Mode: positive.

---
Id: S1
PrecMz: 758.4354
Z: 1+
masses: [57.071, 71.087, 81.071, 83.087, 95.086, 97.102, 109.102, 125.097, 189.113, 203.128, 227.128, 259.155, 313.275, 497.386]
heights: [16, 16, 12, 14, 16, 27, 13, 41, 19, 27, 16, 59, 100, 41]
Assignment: Likely formula C35H64O14S ([M+NH4]+, ion C35H68NO14S+). (p = 0.93). RT 688 s.

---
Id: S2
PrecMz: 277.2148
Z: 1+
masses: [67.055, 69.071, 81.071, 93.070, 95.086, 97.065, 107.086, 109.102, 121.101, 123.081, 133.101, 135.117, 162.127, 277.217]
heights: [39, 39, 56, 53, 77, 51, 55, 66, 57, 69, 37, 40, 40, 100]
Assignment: Composition C18H29O2+; not identified further. (p = 1.00). RT 736 s.

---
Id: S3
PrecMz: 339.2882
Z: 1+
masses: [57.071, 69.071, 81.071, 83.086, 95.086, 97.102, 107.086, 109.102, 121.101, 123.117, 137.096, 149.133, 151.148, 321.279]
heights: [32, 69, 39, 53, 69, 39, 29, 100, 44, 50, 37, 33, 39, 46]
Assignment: Peaks explained: 109.102 C8H13+, 95.086 C7H11+, 83.086 C6H11+, 69.071 C5H9+. Composition C21H39O3+; not identified further. (p = 1.00). RT 703 s.

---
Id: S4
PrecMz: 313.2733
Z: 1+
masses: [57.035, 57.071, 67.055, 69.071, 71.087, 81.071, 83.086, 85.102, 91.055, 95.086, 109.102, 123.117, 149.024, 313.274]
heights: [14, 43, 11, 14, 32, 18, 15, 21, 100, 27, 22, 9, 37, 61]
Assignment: Composition C19H37O3+; not identified further. (p = 1.00). RT 744 s.

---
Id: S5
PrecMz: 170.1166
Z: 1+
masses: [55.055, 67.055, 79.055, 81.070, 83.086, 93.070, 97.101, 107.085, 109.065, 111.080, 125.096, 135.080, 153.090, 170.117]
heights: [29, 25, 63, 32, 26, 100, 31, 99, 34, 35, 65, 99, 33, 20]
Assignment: Composition C9H16NO2+; not identified further. This ion alone may not settle the call. (p = 0.96). RT 719 s.

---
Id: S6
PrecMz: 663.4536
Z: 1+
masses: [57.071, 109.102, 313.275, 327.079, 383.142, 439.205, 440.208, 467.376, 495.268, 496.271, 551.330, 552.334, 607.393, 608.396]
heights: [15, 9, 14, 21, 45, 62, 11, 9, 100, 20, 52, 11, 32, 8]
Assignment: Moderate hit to Tris(2,4-di-tert-butylphenyl)phosphate, c1cc(OP(=O)(Oc2ccc(C(C)(C)C)cc2C(C)(C)C)Oc2ccc(C(C)(C)C)cc2C(C)(C)C)c(C(C)(C)C)cc1C(C)(C)C; C42H63O4P as [M+H]+. The formula is firmer than the structure. Compound class: Organic acids and derivatives > Organic phosphoric acids and derivatives. RT 692 s.

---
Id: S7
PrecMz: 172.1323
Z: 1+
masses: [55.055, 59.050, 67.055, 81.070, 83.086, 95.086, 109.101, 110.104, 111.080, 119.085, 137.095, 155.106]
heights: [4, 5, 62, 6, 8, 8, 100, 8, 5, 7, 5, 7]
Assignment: Main product ions: 111.080 C7H11O+, 109.101 C8H13+, 95.086 C7H11+, 83.086 C6H11+, 81.070 C6H9+, 67.055 C5H7+. Composition C9H18NO2+; not identified further. (p = 1.00). RT 719 s.

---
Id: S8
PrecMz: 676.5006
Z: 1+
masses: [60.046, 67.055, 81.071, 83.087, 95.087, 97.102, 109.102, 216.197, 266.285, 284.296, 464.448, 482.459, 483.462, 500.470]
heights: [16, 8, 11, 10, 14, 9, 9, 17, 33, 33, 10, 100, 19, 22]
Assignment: Assigned ions: 482.459 C30H60NO3+, 284.296 C18H38NO+, 266.285 C18H36N+. Likely formula C36H69NO10 ([M+H]+, ion C36H70NO10+). (p = 0.94). RT 698 s.
Ranked candidates for C36H69NO10 [M+H]+: CCCCCCCCCCCCCCCC(O)C(COC1OC(C(=O)O)C(O)C(O)C1O)NC(=O)C(O)CCCCCCCCCC (in silico): 0.19; something else: 0.81

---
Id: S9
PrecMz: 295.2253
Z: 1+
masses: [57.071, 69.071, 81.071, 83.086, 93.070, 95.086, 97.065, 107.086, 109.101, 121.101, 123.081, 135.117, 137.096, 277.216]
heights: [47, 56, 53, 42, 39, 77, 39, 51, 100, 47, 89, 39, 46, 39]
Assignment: Composition C18H31O3+; not identified further. (p = 1.00). RT 706 s.

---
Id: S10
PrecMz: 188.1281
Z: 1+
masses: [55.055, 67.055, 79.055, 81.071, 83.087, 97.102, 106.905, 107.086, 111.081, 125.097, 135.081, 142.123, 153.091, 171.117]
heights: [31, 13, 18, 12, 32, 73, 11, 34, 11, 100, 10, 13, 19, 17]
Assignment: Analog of Azelaic acid (O=C(O)CCCCCCCC(=O)O); mass difference -0.9840, +HN -O. Formula C9H17NO3, [M+H]+. Reads as O replaced by NH (such as acid to amide). The formula is firmer than the structure. RT 692 s.

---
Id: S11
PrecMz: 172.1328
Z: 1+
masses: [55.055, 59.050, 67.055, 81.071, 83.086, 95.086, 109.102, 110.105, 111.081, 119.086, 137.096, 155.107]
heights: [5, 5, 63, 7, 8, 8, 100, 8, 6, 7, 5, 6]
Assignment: Composition C9H18NO2+; not identified further. (p = 1.00). RT 741 s.

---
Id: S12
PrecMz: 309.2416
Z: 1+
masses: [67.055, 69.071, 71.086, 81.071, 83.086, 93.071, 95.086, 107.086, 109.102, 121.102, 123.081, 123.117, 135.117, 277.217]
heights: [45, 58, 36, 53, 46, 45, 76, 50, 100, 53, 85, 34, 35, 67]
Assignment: Fragments: 109.102 C8H13+, 95.086 C7H11+. Likely formula C19H32O3 ([M+H]+, ion C19H33O3+). (p = 0.75). RT 739 s.

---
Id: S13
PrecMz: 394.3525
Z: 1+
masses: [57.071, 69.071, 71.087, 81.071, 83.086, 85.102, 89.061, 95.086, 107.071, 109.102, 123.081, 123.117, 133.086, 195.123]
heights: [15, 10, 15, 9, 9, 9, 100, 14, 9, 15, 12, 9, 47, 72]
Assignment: Fragment formulas: 195.123 C8H19O5+, 109.102 C8H13+, 95.086 C7H11+, 71.087 C5H11+, 69.071 C5H9+, 57.071 C4H9+. Likely formula C21H44O5 ([M+NH4]+, ion C21H48NO5+). Class: Organooxygen compounds. (p = 0.94). RT 744 s.
Ranked candidates for C21H44O5 [M+NH4]+: 2-[2-[2-(2-tridecoxyethoxy)ethoxy]ethoxy]ethanol, CCCCCCCCCCCCCOCCOCCOCCOCCO: 0.30; 2-[2-[2-[2-(11-methyldodecoxy)ethoxy]ethoxy]ethoxy]ethanol, CC(C)CCCCCCCCCCOCCOCCOCCOCCO: 0.05; something else: 0.65

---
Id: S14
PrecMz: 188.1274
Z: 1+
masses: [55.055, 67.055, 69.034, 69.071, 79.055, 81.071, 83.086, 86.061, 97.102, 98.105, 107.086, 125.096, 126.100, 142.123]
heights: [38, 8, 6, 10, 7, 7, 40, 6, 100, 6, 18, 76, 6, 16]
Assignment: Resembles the [M+H]+ spectrum of Azelaic acid (O=C(O)CCCCCCCC(=O)O, m/z 189.1121); the precursor differs by +HN -O. So [M+H]+ of C9H17NO3. Most simply O replaced by NH (such as acid to amide), position undetermined. RT 703 s.

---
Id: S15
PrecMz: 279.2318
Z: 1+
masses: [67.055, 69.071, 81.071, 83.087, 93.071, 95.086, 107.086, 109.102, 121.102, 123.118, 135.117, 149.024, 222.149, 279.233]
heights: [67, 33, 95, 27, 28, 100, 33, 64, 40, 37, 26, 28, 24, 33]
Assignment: Composition C18H31O2+; not identified further. Class: Fatty Acyls. (p = 1.00). RT 701 s.

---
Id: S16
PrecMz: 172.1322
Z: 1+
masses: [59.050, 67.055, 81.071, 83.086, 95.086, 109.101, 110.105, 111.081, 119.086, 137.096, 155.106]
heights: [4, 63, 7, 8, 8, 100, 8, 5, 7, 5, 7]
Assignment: Fragment formulas: 109.101 C8H13+, 95.086 C7H11+, 67.055 C5H7+. Composition C9H18NO2+; not identified further. (p = 1.00). RT 708 s.

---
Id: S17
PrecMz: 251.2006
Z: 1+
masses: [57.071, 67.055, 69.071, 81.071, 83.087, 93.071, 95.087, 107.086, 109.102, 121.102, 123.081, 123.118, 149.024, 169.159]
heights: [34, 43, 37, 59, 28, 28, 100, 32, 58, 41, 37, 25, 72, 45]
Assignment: Composition C16H27O2+; not identified further. (p = 1.00). RT 684 s.

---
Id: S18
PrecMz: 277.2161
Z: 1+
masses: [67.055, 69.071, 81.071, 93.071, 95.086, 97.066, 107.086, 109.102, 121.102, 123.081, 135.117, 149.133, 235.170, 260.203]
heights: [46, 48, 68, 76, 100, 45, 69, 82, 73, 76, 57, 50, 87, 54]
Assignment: [M+H]+ of C18H28O2. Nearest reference: FA 18:4; the fit is partial. Double-bond position and branching are not determined. RT 701 s.

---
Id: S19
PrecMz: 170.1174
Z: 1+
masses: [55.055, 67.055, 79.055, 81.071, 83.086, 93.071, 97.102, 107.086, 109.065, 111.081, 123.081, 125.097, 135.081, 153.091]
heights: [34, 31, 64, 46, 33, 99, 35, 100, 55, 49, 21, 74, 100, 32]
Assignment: Fragment formulas: 135.081 C9H11O+, 107.086 C8H11+, 93.071 C7H9+, 79.055 C6H7+. Composition C9H16NO2+; not identified further. (p = 1.00). RT 742 s.

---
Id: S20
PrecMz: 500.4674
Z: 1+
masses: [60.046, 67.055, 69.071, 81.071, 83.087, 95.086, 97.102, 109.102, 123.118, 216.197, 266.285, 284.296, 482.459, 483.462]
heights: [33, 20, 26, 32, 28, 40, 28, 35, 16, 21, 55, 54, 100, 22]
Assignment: Composition C30H62NO4+; not identified further. Class: Sphingolipids. (p = 1.00). RT 701 s.

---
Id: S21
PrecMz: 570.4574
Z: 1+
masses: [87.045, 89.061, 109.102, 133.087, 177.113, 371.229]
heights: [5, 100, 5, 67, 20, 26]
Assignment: Main product ions: 371.229 C16H35O9+, 89.061 C4H9O2+. Likely formula C29H60O9 ([M+NH4]+, ion C29H64NO9+). (p = 0.94). RT 695 s.
Ranked candidates for C29H60O9 [M+NH4]+: CCCCCCCCCCCC(C)OCCOCCOCCOCCOCCOCCOCCOCCO: 0.26; CCCCCCCCCCCCCOCCOCCOCCOCCOCCOCCOCCOCCO: 0.14; CCCCCCCCCCC(CC)OCCOCCOCCOCCOCCOCCOCCOCCO (in silico): 0.04; CCCCCCC(CCCCCC)OCCOCCOCCOCCOCCOCCOCCOCCO (in silico): 0.03; something else: 0.53

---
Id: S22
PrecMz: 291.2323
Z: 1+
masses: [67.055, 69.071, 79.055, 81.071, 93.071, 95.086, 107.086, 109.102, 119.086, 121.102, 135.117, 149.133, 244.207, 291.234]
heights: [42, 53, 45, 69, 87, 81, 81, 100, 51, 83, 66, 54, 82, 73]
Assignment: Peaks explained: 109.102 C8H13+, 93.071 C7H9+. Composition C19H31O2+; not identified further. Class: Fatty Acyls. (p = 1.00). RT 696 s.

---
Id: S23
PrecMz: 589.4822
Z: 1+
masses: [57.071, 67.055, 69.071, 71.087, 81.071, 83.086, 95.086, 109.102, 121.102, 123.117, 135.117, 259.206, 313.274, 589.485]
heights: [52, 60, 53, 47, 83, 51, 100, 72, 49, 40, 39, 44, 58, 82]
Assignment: Composition C37H65O5+; not identified further. This ion alone may not settle the call. (p = 0.92). RT 745 s.

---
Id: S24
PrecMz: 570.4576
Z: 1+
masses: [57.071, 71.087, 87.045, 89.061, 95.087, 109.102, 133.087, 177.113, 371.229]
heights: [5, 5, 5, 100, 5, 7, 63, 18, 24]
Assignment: Assigned ions: 371.229 C16H35O9+, 177.113 C8H17O4+, 109.102 C8H13+, 95.087 C7H11+, 89.061 C4H9O2+, 71.087 C5H11+. Likely formula C29H60O9 ([M+NH4]+, ion C29H64NO9+). Class: Organooxygen compounds. (p = 0.93). RT 683 s.
Ranked candidates for C29H60O9 [M+NH4]+: CCCCCCCCCCCC(C)OCCOCCOCCOCCOCCOCCOCCOCCO: 0.26; CCCCCCCCCCCCCOCCOCCOCCOCCOCCOCCOCCOCCO: 0.14; CCCCCCCCCCC(CC)OCCOCCOCCOCCOCCOCCOCCOCCO (in silico): 0.04; CCCCCCC(CCCCCC)OCCOCCOCCOCCOCCOCCOCCOCCO (in silico): 0.03; something else: 0.53

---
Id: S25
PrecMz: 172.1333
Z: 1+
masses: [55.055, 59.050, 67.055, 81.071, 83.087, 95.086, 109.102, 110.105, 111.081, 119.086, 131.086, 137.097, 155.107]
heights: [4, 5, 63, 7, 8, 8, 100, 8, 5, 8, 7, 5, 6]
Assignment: Composition C9H18NO2+; not identified further. (p = 1.00). RT 685 s.

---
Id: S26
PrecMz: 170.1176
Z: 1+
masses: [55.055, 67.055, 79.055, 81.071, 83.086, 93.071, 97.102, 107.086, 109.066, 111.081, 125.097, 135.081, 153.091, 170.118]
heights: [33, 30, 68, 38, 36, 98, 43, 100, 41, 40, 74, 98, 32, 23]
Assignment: Composition C9H16NO2+; not identified further. (p = 1.00). RT 686 s.

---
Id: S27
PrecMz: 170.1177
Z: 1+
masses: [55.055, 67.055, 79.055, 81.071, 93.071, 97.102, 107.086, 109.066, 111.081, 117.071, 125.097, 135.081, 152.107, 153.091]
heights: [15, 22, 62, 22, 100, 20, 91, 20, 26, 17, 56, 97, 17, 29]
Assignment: Composition C9H16NO2+; not identified further. (p = 1.00). RT 697 s.

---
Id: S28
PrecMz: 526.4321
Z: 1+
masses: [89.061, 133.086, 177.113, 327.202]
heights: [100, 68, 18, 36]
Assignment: Likely formula C27H56O8 ([M+NH4]+, ion C27H60NO8+). (p = 0.98). RT 698 s.
Ranked candidates for C27H56O8 [M+NH4]+: CCCCCCCCCCCCCOCCOCCOCCOCCOCCOCCOCCO: 0.19; CCCCCCCCCCCC(C)OCCOCCOCCOCCOCCOCCOCCO (in silico): 0.10; something else: 0.71

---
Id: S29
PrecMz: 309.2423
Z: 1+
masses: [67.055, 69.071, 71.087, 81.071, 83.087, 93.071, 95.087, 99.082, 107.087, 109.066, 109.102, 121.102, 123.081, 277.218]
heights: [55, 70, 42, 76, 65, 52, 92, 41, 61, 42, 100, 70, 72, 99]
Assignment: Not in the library, but it fragments like FA 18:3;O offset by +14.0157 = +CH2. Likely C19H32O3, observed as [M+H]+. Likely change: one more CH2 (methylated form or homolog). Treat the relationship as a lead only. RT 695 s.

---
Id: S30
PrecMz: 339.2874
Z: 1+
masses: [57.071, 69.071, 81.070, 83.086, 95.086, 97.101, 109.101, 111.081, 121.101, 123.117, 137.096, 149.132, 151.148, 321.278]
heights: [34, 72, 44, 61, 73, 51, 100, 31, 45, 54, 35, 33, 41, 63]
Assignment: Main product ions: 109.101 C8H13+, 97.101 C7H13+, 95.086 C7H11+, 83.086 C6H11+, 81.070 C6H9+, 69.071 C5H9+. Composition C21H39O3+; not identified further. (p = 0.99). RT 715 s.

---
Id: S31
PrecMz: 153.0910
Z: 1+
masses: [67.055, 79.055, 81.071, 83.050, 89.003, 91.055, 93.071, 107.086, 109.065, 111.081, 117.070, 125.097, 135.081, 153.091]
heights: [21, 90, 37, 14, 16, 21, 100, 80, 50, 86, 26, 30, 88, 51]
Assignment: Peaks explained: 135.081 C9H11O+, 111.081 C7H11O+, 109.065 C7H9O+, 107.086 C8H11+, 93.071 C7H9+, 79.055 C6H7+. Composition C9H13O2+; not identified further. (p = 1.00). RT 691 s.

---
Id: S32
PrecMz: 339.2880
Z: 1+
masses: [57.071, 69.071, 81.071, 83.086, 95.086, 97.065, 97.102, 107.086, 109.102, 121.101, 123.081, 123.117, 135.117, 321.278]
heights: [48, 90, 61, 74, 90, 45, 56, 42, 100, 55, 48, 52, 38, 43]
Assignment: Composition C21H39O3+; not identified further. (p = 0.99). RT 735 s.

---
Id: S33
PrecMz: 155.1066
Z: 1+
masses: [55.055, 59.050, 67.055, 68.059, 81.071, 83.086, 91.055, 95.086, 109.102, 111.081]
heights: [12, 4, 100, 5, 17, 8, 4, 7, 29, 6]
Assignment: Fragments: 109.102 C8H13+, 81.071 C6H9+, 67.055 C5H7+. Composition C9H15O2+; not identified further. (p = 1.00). RT 692 s.

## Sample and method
Listed for the study as a whole: Synechococcus, environmental samples
Instrument: Q Exactive
Method: Pos mode, MS2
Material: algal extract
Title: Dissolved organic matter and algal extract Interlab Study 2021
